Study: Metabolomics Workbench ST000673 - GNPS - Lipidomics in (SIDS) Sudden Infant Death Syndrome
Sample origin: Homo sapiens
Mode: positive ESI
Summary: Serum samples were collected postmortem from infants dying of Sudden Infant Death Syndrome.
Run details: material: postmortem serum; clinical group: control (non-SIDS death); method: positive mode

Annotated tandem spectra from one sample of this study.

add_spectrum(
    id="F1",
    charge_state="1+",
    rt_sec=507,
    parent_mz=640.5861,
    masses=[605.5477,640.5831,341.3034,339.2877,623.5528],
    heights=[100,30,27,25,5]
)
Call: DG 18:0_18:1, C39H74O5, [M+NH4]+; diacylglycerol by its class-specific fragments.
Peaks:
  640.5831 precursor
  605.5477 C39H73O4+ (H2O + NH3 lost)
  341.3034 C21H41O3+
  339.2877 C21H39O3+

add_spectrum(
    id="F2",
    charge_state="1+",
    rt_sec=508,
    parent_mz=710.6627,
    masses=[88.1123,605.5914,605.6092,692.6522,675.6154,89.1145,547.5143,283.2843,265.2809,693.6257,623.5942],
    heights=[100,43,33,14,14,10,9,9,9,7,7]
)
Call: C44H88NO5+ fits the precursor and fragments; [M+H]+ of C44H87NO5. Structure not assigned.
Peaks:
  692.6522 C44H86NO4+ (H2O lost)
  623.5942 C40H79O4+ (C4H9NO lost)
  88.1123 C5H14N+

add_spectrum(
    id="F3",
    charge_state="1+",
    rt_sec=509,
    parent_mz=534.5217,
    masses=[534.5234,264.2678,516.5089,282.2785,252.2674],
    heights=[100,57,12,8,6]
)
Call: Lipid: Cer 18:1;O2/17:0 (C35H69NO3, [M+H-H2O]+).
Peaks:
  534.5234 precursor
  282.2785 C18H36NO+
  264.2678 C18H34N+
  252.2674 C17H34N+

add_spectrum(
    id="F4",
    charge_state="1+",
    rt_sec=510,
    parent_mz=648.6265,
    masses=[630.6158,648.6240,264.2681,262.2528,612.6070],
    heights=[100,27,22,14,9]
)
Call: Likely formula C42H81NO3 ([M+H]+, ion C42H82NO3+). Class: Sphingolipids.
Peaks:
  648.6240 precursor
  630.6158 C42H80NO2+ (H2O lost)
  612.6070 C42H78NO+ (2 H2O lost)
  264.2681 C18H34N+
  262.2528 C18H32N+

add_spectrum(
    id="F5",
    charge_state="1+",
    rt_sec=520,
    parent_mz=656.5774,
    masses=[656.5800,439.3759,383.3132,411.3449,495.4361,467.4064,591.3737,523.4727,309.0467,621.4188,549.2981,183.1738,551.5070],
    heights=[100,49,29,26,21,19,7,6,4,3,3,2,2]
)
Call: [M+NH4]+ of TG 36:0, C39H74O6 (rule-based lipid annotation).
Peaks:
  656.5800 precursor
  523.4727 C33H63O4+
  467.4064 C29H55O4+
  439.3759 C27H51O4+
  411.3449 C25H47O4+
  383.3132 C23H43O4+
  183.1738 C12H23O+

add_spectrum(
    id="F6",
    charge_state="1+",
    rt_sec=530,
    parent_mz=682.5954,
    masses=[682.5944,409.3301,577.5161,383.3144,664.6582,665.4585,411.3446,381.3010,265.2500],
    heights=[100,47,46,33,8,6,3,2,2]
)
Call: [M+NH4]+ of TG 38:1, C41H76O6 (rule-based lipid annotation). Only the total of carbons and double bonds is known.
Peaks:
  682.5944 precursor
  577.5161 C37H69O4+
  411.3446 C25H47O4+
  409.3301 C25H45O4+
  383.3144 C23H43O4+
  381.3010 C23H41O4+

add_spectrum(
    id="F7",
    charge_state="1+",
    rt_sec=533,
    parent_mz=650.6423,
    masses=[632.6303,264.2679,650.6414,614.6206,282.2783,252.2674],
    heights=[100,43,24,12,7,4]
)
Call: Head-group and chain ions give ceramide: Cer 18:1;O2/24:0, C42H83NO3, [M+H]+.
Peaks:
  650.6414 precursor
  632.6303 C42H82NO2+ (H2O lost)
  614.6206 C42H80NO+ (2 H2O lost)
  282.2783 C18H36NO+
  264.2679 C18H34N+
  252.2674 C17H34N+

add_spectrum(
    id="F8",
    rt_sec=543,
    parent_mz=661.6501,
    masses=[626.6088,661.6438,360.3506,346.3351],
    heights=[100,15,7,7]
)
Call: Unassigned.

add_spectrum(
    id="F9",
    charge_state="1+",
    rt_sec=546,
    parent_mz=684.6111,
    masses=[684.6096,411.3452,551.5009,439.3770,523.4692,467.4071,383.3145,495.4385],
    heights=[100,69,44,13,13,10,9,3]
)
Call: Level 3: TG 38:0 | C41H78O6 | [M+NH4]+.
Peaks:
  684.6096 precursor
  551.5009 C35H67O4+
  523.4692 C33H63O4+
  495.4385 C31H59O4+
  467.4071 C29H55O4+
  439.3770 C27H51O4+
  411.3452 C25H47O4+
  383.3145 C23H43O4+

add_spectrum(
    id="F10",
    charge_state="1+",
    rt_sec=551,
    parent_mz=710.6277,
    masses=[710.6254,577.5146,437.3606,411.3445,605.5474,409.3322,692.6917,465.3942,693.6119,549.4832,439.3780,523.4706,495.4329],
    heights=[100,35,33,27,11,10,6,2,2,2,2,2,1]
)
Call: Level 3: TG 40:1 | C43H80O6 | [M+NH4]+.
Peaks:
  710.6254 precursor
  605.5474 C39H73O4+
  577.5146 C37H69O4+
  549.4832 C35H65O4+
  523.4706 C33H63O4+
  465.3942 C29H53O4+
  439.3780 C27H51O4+
  437.3606 C27H49O4+
  411.3445 C25H47O4+
  409.3322 C25H45O4+

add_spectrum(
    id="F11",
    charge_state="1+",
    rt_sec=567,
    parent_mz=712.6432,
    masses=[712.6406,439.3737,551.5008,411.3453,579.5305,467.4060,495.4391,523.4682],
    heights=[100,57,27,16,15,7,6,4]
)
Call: Lipid: TG 40:0 (C43H82O6, [M+NH4]+).
Peaks:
  712.6406 precursor
  579.5305 C37H71O4+
  551.5008 C35H67O4+
  523.4682 C33H63O4+
  495.4391 C31H59O4+
  467.4060 C29H55O4+
  411.3453 C25H47O4+

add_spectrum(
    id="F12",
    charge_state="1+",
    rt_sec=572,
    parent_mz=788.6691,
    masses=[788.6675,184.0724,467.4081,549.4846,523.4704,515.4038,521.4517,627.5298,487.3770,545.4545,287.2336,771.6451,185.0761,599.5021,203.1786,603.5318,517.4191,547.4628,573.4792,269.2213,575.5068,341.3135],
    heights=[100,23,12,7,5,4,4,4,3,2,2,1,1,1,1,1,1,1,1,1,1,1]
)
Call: Level 3: TG 46:4 | C49H86O6 | [M+NH4]+.
Peaks:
  788.6675 precursor
  771.6451 C49H87O6+ (NH3 lost)
  627.5298 C41H71O4+
  603.5318 C39H71O4+
  599.5021 C39H67O4+
  575.5068 C37H67O4+
  549.4846 C35H65O4+
  545.4545 C35H61O4+
  523.4704 C33H63O4+
  487.3770 C31H51O4+
  467.4081 C29H55O4+
  203.1786 C15H23+
